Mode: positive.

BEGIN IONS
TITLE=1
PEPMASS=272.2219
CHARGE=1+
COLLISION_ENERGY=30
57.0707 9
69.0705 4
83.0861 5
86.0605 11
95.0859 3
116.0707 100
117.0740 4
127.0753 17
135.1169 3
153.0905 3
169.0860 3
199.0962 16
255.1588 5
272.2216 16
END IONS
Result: Ion formula C15H30NO3+; adduct and structure open. Confidence 1.00. RT = 4.4 min.
Annotated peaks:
  57.0707 C4H9+
  83.0861 C6H11+ (C9H19NO3 lost)
  86.0605 C4H8NO+ (C11H22O2 lost)
  116.0707 C5H10NO2+ (C10H20O lost)
  127.0753 C7H11O2+ (C8H19NO lost)
  272.2216 precursor

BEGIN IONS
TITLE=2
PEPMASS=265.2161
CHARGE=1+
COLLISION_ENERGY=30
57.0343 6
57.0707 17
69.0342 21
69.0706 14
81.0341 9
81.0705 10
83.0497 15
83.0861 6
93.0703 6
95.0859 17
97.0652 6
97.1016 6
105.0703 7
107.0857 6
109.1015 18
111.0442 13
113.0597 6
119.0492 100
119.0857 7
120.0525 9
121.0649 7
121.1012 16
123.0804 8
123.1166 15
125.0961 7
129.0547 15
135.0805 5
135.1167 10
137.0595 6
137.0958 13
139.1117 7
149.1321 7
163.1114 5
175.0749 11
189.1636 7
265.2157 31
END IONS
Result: Ion formula C17H29O2+; adduct and structure open. Confidence 1.00. RT = 4.5 min.
Annotated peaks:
  57.0343 C3H5O+
  57.0707 C4H9+
  69.0342 C4H5O+ (C13H24O lost)
  69.0706 C5H9+ (C12H20O2 lost)
  81.0341 C5H5O+ (C12H24O lost)
  81.0705 C6H9+ (C11H20O2 lost)
  83.0497 C5H7O+ (C12H22O lost)
  83.0861 C6H11+ (C11H18O2 lost)
  93.0703 C7H9+ (C10H20O2 lost)
  95.0859 C7H11+ (C10H18O2 lost)
  97.0652 C6H9O+ (C11H20O lost)
  97.1016 C7H13+ (C10H16O2 lost)
  105.0703 C8H9+ (C9H20O2 lost)
  107.0857 C8H11+ (C9H18O2 lost)
  109.1015 C8H13+ (C9H16O2 lost)
  111.0442 C6H7O2+ (C11H22 lost)
  113.0597 C6H9O2+ (C11H20 lost)
  119.0492 C8H7O+ (C9H22O lost)
  119.0857 C9H11+ (C8H18O2 lost)
  121.0649 C8H9O+ (C9H20O lost)
  121.1012 C9H13+ (C8H16O2 lost)
  123.0804 C8H11O+ (C9H18O lost)
  125.0961 C8H13O+ (C9H16O lost)
  135.0805 C9H11O+ (C8H18O lost)
  135.1167 C10H15+ (C7H14O2 lost)
  137.0595 C8H9O2+ (C9H20 lost)
  137.0958 C9H13O+ (C8H16O lost)
  139.1117 C9H15O+ (C8H14O lost)
  149.1321 C11H17+ (C6H12O2 lost)
  163.1114 C11H15O+ (C6H14O lost)
  189.1636 C14H21+ (C3H8O2 lost)
  265.2157 precursor

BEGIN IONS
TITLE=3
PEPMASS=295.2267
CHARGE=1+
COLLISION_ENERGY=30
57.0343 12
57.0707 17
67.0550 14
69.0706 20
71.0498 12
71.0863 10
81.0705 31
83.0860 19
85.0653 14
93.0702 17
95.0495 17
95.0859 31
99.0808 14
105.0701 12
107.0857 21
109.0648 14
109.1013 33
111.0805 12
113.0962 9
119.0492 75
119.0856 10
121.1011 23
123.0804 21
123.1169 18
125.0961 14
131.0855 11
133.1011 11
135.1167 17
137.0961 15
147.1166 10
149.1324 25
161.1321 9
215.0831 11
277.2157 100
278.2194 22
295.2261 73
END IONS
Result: C18H31O3+; most likely C18H30O3 as [M+H]+. No structure assigned. Confidence 1.00. RT = 4.5 min.
Annotated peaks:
  57.0343 C3H5O+
  57.0707 C4H9+
  67.0550 C5H7+
  69.0706 C5H9+
  71.0498 C4H7O+
  71.0863 C5H11+
  81.0705 C6H9+
  83.0860 C6H11+
  85.0653 C5H9O+
  93.0702 C7H9+
  95.0495 C6H7O+
  95.0859 C7H11+
  99.0808 C6H11O+ (C12H20O2 lost)
  105.0701 C8H9+ (C10H22O3 lost)
  107.0857 C8H11+ (C10H20O3 lost)
  109.0648 C7H9O+ (C11H22O2 lost)
  109.1013 C8H13+ (C10H18O3 lost)
  111.0805 C7H11O+ (C11H20O2 lost)
  113.0962 C7H13O+ (C11H18O2 lost)
  119.0492 C8H7O+ (C10H24O2 lost)
  119.0856 C9H11+ (C9H20O3 lost)
  121.1011 C9H13+ (C9H18O3 lost)
  123.0804 C8H11O+ (C10H20O2 lost)
  125.0961 C8H13O+ (C10H18O2 lost)
  131.0855 C10H11+ (C8H20O3 lost)
  133.1011 C10H13+ (C8H18O3 lost)
  135.1167 C10H15+ (C8H16O3 lost)
  137.0961 C9H13O+ (C9H18O2 lost)
  147.1166 C11H15+ (C7H16O3 lost)
  149.1324 C11H17+ (C7H14O3 lost)
  161.1321 C12H17+ (C6H14O3 lost)
  277.2157 C18H29O2+ (H2O lost)
  295.2261 precursor

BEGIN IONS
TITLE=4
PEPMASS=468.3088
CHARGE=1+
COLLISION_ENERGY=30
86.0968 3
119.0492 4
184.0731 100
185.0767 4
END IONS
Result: Ion formula C22H47NO7P+; adduct and structure open. Confidence 1.00. RT = 4.6 min.
Annotated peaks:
  119.0492 C8H7O+
  184.0731 C5H15NO4P+

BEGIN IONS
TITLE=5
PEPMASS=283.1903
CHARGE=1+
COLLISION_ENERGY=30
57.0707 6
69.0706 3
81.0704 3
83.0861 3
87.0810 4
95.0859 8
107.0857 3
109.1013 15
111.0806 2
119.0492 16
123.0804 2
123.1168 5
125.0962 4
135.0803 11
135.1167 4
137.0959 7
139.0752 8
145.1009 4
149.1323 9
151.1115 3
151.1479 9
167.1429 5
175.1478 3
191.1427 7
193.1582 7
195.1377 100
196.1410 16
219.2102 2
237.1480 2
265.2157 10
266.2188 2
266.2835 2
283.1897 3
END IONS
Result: C16H27O4+; most likely C16H26O4 as [M+H]+. No structure assigned. Confidence 0.93. RT = 4.7 min.
Annotated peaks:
  57.0707 C4H9+
  95.0859 C7H11+ (C9H16O4 lost)
  109.1013 C8H13+ (C8H14O4 lost)
  119.0492 C8H7O+ (C8H20O3 lost)
  135.0803 C9H11O+ (C7H16O3 lost)
  137.0959 C9H13O+ (C7H14O3 lost)
  139.0752 C8H11O2+ (C8H16O2 lost)
  149.1323 C11H17+ (C5H10O4 lost)
  151.1479 C11H19+ (C5H8O4 lost)
  167.1429 C11H19O+ (C5H8O3 lost)
  191.1427 C13H19O+ (C3H8O3 lost)
  193.1582 C13H21O+ (C3H6O3 lost)
  195.1377 C12H19O2+ (C4H8O2 lost)
  283.1897 precursor

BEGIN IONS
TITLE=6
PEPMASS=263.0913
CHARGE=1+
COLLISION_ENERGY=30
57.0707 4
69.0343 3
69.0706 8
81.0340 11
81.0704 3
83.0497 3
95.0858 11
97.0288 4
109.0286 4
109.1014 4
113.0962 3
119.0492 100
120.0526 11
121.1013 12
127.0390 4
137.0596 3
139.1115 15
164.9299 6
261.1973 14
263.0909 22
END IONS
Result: Ion formula C14H15O5+; adduct and structure open. Confidence 0.94. RT = 4.7 min.
Annotated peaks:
  69.0706 C5H9+ (C9H6O5 lost)
  81.0340 C5H5O+ (C9H10O4 lost)
  95.0858 C7H11+ (C7H4O5 lost)
  97.0288 C5H5O2+ (C9H10O3 lost)
  109.0286 C6H5O2+ (C8H10O3 lost)
  119.0492 C8H7O+ (C6H8O4 lost)
  127.0390 C6H7O3+ (C8H8O2 lost)
  263.0909 precursor

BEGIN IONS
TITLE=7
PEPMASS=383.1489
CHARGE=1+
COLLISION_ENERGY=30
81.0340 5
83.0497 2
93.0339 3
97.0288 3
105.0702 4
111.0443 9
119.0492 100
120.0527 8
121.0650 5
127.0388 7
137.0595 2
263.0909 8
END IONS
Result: C22H23O6+; most likely C22H22O6 as [M+H]+. No structure assigned. Confidence 0.88. RT = 4.7 min.
Annotated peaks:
  81.0340 C5H5O+
  111.0443 C6H7O2+
  119.0492 C8H7O+
  121.0650 C8H9O+
  127.0388 C6H7O3+
  263.0909 C14H15O5+ (C8H8O lost)
Possible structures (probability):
  Cc1ccc(C(=O)OC2COC3C(OC(=O)c4ccc(C)cc4)COC23)cc1 as [M+H]+ 24%
  Cc1ccc(C(=O)OC2OC3COC(c4ccc(C)cc4)OC3C(O)C2O)cc1 as [M+H-H2O]+ 4%
  Cc1ccccc1C(=O)OC1COC2C(OC(=O)c3ccccc3C)COC12 as [M+H]+ 4%
  Cc1ccc(C(=O)OC2COC3C2OC2OC(c4ccc(C)cc4)OC23)cc1 as [M+H]+ (in silico) 3%
  none of these 65%

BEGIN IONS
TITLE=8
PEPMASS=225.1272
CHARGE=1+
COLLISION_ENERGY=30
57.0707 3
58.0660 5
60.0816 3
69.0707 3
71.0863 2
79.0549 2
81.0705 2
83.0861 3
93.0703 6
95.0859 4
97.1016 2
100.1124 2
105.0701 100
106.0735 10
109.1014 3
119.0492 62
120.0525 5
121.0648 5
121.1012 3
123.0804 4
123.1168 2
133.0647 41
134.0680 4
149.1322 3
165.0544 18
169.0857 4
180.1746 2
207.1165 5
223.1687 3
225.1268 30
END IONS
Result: Ion formula C16H17O+; adduct and structure open. Confidence 1.00. RT = 4.8 min.
Annotated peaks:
  93.0703 C7H9+ (C9H8O lost)
  95.0859 C7H11+ (C9H6O lost)
  105.0701 C8H9+ (C8H8O lost)
  119.0492 C8H7O+ (C8H10 lost)
  121.0648 C8H9O+ (C8H8 lost)
  123.0804 C8H11O+ (C8H6 lost)
  133.0647 C9H9O+ (C7H8 lost)
  207.1165 C16H15+ (H2O lost)
  225.1268 precursor

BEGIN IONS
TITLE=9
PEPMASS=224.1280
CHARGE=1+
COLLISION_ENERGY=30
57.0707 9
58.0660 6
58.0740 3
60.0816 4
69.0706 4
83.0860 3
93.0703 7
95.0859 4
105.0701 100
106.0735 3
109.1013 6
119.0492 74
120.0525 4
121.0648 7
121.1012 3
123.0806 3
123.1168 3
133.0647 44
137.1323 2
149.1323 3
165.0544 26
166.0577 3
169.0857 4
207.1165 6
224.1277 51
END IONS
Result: C12H18NO3+; most likely C12H14O3 as [M+NH4]+. No structure assigned. Confidence 0.94. RT = 4.8 min.
Annotated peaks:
  57.0707 C4H9+ (C8H9NO3 lost)
  69.0706 C5H9+ (C7H9NO3 lost)
  93.0703 C7H9+ (C5H9NO3 lost)
  95.0859 C7H11+ (C5H7NO3 lost)
  105.0701 C8H9+ (C4H9NO3 lost)
  109.1013 C8H13+ (C4H5NO3 lost)
  119.0492 C8H7O+ (C4H11NO2 lost)
  121.0648 C8H9O+ (C4H9NO2 lost)
  133.0647 C9H9O+ (C3H9NO2 lost)
  165.0544 C9H9O3+ (C3H9N lost)
  224.1277 precursor

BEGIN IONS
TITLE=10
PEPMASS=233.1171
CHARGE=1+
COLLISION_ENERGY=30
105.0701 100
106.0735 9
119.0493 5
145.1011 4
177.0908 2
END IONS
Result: Ion formula C14H17O3+; adduct and structure open. Confidence 0.98. RT = 4.9 min.
Annotated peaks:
  105.0701 C8H9+ (C6H8O3 lost)
  119.0493 C8H7O+ (C6H10O2 lost)
  145.1011 C11H13+ (C3H4O3 lost)

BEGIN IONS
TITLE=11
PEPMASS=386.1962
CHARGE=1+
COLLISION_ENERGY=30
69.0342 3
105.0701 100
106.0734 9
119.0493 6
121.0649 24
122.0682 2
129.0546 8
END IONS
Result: Tentative composition C22H28NO5+. Confidence 0.78. RT = 4.9 min.
Annotated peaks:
  105.0701 C8H9+
  119.0493 C8H7O+
  121.0649 C8H9O+
  129.0546 C6H9O3+

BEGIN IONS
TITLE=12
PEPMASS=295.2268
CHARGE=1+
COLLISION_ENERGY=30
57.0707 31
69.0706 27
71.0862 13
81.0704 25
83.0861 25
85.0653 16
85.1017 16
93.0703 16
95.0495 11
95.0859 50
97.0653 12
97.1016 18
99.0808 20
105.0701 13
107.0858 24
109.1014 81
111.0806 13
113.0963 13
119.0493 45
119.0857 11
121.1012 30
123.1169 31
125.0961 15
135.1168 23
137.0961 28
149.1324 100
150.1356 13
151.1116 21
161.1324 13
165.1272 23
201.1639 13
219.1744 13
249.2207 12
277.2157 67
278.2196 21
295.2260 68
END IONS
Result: Ion formula C18H31O3+; adduct and structure open. Confidence 1.00. RT = 4.9 min.
Annotated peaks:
  57.0707 C4H9+
  69.0706 C5H9+
  71.0862 C5H11+
  81.0704 C6H9+
  83.0861 C6H11+
  85.0653 C5H9O+
  85.1017 C6H13+
  93.0703 C7H9+
  95.0495 C6H7O+
  95.0859 C7H11+
  97.0653 C6H9O+ (C12H22O2 lost)
  97.1016 C7H13+ (C11H18O3 lost)
  99.0808 C6H11O+ (C12H20O2 lost)
  105.0701 C8H9+ (C10H22O3 lost)
  107.0858 C8H11+ (C10H20O3 lost)
  109.1014 C8H13+ (C10H18O3 lost)
  111.0806 C7H11O+ (C11H20O2 lost)
  113.0963 C7H13O+ (C11H18O2 lost)
  119.0493 C8H7O+ (C10H24O2 lost)
  119.0857 C9H11+ (C9H20O3 lost)
  121.1012 C9H13+ (C9H18O3 lost)
  125.0961 C8H13O+ (C10H18O2 lost)
  135.1168 C10H15+ (C8H16O3 lost)
  137.0961 C9H13O+ (C9H18O2 lost)
  149.1324 C11H17+ (C7H14O3 lost)
  151.1116 C10H15O+ (C8H16O2 lost)
  161.1324 C12H17+ (C6H14O3 lost)
  165.1272 C11H17O+ (C7H14O2 lost)
  201.1639 C15H21+ (C3H10O3 lost)
  219.1744 C15H23O+ (C3H8O2 lost)
  277.2157 C18H29O2+ (H2O lost)
  295.2260 precursor

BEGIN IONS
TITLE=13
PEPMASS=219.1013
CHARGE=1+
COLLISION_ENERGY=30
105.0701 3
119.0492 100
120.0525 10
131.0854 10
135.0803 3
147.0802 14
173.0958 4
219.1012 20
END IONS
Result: Ion formula C13H15O3+; adduct and structure open. Confidence 0.93. RT = 5.3 min.
Annotated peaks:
  119.0492 C8H7O+ (C5H8O2 lost)
  131.0854 C10H11+ (C3H4O3 lost)
  147.0802 C10H11O+ (C3H4O2 lost)
  173.0958 C12H13O+ (CH2O2 lost)
  219.1012 precursor

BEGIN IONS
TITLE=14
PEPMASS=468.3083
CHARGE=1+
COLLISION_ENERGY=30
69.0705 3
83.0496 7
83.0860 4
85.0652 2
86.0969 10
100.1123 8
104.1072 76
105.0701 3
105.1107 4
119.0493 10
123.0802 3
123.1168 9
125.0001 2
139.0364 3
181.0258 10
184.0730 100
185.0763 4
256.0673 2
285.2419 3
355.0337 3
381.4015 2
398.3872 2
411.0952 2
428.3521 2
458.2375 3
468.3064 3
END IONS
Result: [M+H]+ of LPC 14:0, C22H46NO7P (rule-based lipid annotation). RT = 5.3 min.
Annotated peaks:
  83.0496 C5H7O+
  86.0969 C5H12N+
  100.1123 C6H14N+
  104.1072 C5H14NO+
  119.0493 C8H7O+
  181.0258 C5H10O5P+
  184.0730 C5H15NO4P+
  468.3064 precursor

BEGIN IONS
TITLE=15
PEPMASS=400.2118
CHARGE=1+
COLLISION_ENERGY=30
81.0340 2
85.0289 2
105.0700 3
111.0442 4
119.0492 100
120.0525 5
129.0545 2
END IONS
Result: Tentative composition C23H30NO5+. Confidence 0.50. RT = 5.4 min.
Annotated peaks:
  119.0492 C8H7O+

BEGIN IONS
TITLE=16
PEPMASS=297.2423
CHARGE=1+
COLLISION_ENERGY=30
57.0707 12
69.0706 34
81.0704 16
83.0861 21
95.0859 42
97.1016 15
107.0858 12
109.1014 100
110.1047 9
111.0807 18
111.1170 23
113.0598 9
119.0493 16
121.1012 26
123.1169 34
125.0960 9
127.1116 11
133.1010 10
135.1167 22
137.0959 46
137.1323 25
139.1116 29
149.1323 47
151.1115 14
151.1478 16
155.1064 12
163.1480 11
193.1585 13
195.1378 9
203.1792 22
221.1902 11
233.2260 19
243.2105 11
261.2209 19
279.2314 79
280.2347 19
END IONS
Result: Ion formula C18H33O3+; adduct and structure open. Confidence 1.00. RT = 5.5 min.
Annotated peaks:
  57.0707 C4H9+
  69.0706 C5H9+
  81.0704 C6H9+
  83.0861 C6H11+
  95.0859 C7H11+
  97.1016 C7H13+
  107.0858 C8H11+ (C10H22O3 lost)
  109.1014 C8H13+ (C10H20O3 lost)
  111.0807 C7H11O+ (C11H22O2 lost)
  111.1170 C8H15+ (C10H18O3 lost)
  113.0598 C6H9O2+ (C12H24O lost)
  119.0493 C8H7O+ (C10H26O2 lost)
  121.1012 C9H13+ (C9H20O3 lost)
  125.0960 C8H13O+ (C10H20O2 lost)
  127.1116 C8H15O+ (C10H18O2 lost)
  133.1010 C10H13+ (C8H20O3 lost)
  135.1167 C10H15+ (C8H18O3 lost)
  137.0959 C9H13O+ (C9H20O2 lost)
  137.1323 C10H17+ (C8H16O3 lost)
  139.1116 C9H15O+ (C9H18O2 lost)
  149.1323 C11H17+ (C7H16O3 lost)
  151.1115 C10H15O+ (C8H18O2 lost)
  151.1478 C11H19+ (C7H14O3 lost)
  155.1064 C9H15O2+ (C9H18O lost)
  163.1480 C12H19+ (C6H14O3 lost)
  193.1585 C13H21O+ (C5H12O2 lost)
  195.1378 C12H19O2+ (C6H14O lost)
  203.1792 C15H23+ (C3H10O3 lost)
  221.1902 C15H25O+ (C3H8O2 lost)
  233.2260 C17H29+ (CH2O2 + H2O lost)
  243.2105 C18H27+ (3 H2O lost)
  261.2209 C18H29O+ (2 H2O lost)
  279.2314 C18H31O2+ (H2O lost)

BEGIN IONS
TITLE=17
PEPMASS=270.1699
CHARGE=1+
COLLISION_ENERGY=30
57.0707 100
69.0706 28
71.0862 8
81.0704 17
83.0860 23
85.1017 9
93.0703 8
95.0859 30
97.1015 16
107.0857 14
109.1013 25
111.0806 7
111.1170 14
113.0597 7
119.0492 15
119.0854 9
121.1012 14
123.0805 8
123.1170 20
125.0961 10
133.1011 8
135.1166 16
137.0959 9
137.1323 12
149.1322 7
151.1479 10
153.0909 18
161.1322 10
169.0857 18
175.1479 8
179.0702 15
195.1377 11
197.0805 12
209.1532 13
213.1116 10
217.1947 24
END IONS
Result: C14H24NO4+; most likely C14H20O4 as [M+NH4]+. No structure assigned. Confidence 0.94. RT = 5.5 min.
Annotated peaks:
  57.0707 C4H9+
  69.0706 C5H9+
  71.0862 C5H11+ (C9H13NO4 lost)
  81.0704 C6H9+ (C8H15NO4 lost)
  83.0860 C6H11+ (C8H13NO4 lost)
  85.1017 C6H13+ (C8H11NO4 lost)
  93.0703 C7H9+ (C7H15NO4 lost)
  95.0859 C7H11+ (C7H13NO4 lost)
  97.1015 C7H13+ (C7H11NO4 lost)
  107.0857 C8H11+ (C6H13NO4 lost)
  109.1013 C8H13+ (C6H11NO4 lost)
  111.0806 C7H11O+ (C7H13NO3 lost)
  111.1170 C8H15+ (C6H9NO4 lost)
  113.0597 C6H9O2+ (C8H15NO2 lost)
  119.0492 C8H7O+ (C6H17NO3 lost)
  119.0854 C9H11+ (C5H13NO4 lost)
  121.1012 C9H13+ (C5H11NO4 lost)
  123.0805 C8H11O+ (C6H13NO3 lost)
  125.0961 C8H13O+ (C6H11NO3 lost)
  133.1011 C10H13+ (C4H11NO4 lost)
  135.1166 C10H15+ (C4H9NO4 lost)
  137.0959 C9H13O+ (C5H11NO3 lost)
  137.1323 C10H17+ (C4H7NO4 lost)
  149.1322 C11H17+ (C3H7NO4 lost)
  151.1479 C11H19+ (C3H5NO4 lost)
  153.0909 C9H13O2+ (C5H11NO2 lost)
  161.1322 C12H17+ (C2H7NO4 lost)
  169.0857 C9H13O3+ (C5H11NO lost)
  175.1479 C13H19+ (CH5NO4 lost)
  195.1377 C12H19O2+ (C2H5NO2 lost)
  197.0805 C10H13O4+ (C4H11N lost)
  209.1532 C13H21O2+ (CH3NO2 lost)
  213.1116 C11H17O4+ (C3H7N lost)

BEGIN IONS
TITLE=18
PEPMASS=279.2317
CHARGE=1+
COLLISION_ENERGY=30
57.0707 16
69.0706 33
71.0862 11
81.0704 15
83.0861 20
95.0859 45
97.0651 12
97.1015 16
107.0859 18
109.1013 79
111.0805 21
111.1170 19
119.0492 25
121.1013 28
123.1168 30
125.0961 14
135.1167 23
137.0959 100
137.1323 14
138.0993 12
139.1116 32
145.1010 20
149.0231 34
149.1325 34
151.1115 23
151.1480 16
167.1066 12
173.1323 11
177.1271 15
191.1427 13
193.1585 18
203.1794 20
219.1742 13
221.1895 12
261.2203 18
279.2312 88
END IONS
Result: Ion formula C18H31O2+; adduct and structure open. Confidence 0.99. Possibly an in-source product of scan 16. RT = 5.5 min.
Annotated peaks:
  57.0707 C4H9+
  69.0706 C5H9+
  71.0862 C5H11+
  81.0704 C6H9+ (C12H22O2 lost)
  83.0861 C6H11+ (C12H20O2 lost)
  95.0859 C7H11+ (C11H20O2 lost)
  97.0651 C6H9O+ (C12H22O lost)
  97.1015 C7H13+ (C11H18O2 lost)
  107.0859 C8H11+ (C10H20O2 lost)
  109.1013 C8H13+ (C10H18O2 lost)
  111.0805 C7H11O+ (C11H20O lost)
  111.1170 C8H15+ (C10H16O2 lost)
  119.0492 C8H7O+ (C10H24O lost)
  121.1013 C9H13+ (C9H18O2 lost)
  125.0961 C8H13O+ (C10H18O lost)
  135.1167 C10H15+ (C8H16O2 lost)
  137.0959 C9H13O+ (C9H18O lost)
  137.1323 C10H17+ (C8H14O2 lost)
  139.1116 C9H15O+ (C9H16O lost)
  145.1010 C11H13+ (C7H18O2 lost)
  149.1325 C11H17+ (C7H14O2 lost)
  151.1115 C10H15O+ (C8H16O lost)
  151.1480 C11H19+ (C7H12O2 lost)
  167.1066 C10H15O2+ (C8H16 lost)
  177.1271 C12H17O+ (C6H14O lost)
  191.1427 C13H19O+ (C5H12O lost)
  193.1585 C13H21O+ (C5H10O lost)
  203.1794 C15H23+ (C3H8O2 lost)
  219.1742 C15H23O+ (C3H8O lost)
  221.1895 C15H25O+ (C3H6O lost)
  279.2312 precursor

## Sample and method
Organism or sample type: Cricetulus griseus
Instrument: Thermo Q Exactive Orbitrap
Extract: acidified chloroform/methanol (1:2)
Material: Golgi membrane from CHO cells
Sample metadata: chromatography: Reversed phase; ACQUITY BEH C8 column (2.1 × 100 mm, 1.7 µm); Golgi membrane sample
Dataset: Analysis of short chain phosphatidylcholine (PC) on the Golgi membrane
